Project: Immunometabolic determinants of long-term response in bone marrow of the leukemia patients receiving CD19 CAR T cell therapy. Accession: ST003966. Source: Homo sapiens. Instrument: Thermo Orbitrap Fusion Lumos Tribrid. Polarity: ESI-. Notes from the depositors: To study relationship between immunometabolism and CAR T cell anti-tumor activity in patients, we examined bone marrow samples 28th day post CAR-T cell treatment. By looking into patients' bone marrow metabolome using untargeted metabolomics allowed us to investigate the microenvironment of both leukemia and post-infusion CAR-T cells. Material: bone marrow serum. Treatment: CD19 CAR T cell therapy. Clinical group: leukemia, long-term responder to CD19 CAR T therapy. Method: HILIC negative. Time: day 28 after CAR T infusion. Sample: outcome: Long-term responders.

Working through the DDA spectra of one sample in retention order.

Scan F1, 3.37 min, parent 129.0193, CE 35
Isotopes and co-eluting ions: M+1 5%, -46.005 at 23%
very strong, >70% | 67.0185 [C4H3O-],57.0342 [C3H5O-]
medium, 10-30% | 41.0029 [C2HO-],55.0185 [C3H3O-],41.9981,87.0083 [C3H3O3-],85.0290 [C4H5O2-]
weak, <10% | 85.0655,59.0135 [C2H3O2-],83.0499
Annotation: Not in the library, but it fragments like 3-Hydroxyglutaric acid (O=C(O)CC(O)CC(=O)O) offset by -18.0106 = -H2O. (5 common, 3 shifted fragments) Ion formula C5H5O4-. Treat the relationship as a lead only.

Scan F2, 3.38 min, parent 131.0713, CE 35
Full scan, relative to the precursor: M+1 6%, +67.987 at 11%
very strong, >70% | 85.0654 [C5H9O-]
strong, 30-70% | 131.0708 [precursor]
medium, 10-30% | 69.0342 [C4H5O-],87.0447 [C4H7O2-],59.0134 [C2H3O2-],85.0291 [C4H5O2-],57.0342 [C3H5O-]
weak, <10% | 55.0185 [C3H3O-],41.9981,44.9978 [CHO2-]
Annotation: The ion is C6H11O3-. Confidence 1.00.

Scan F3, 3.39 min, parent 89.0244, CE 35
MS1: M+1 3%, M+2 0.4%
very strong, >70% | 43.0185 [C2H3O-]
strong, 30-70% | 89.0239 [precursor]
medium, 10-30% | 41.0029 [C2HO-]
weak, <10% | 59.0134 [C2H3O2-],71.0134
Annotation: The ion is C3H5O3-. Confidence 1.00.
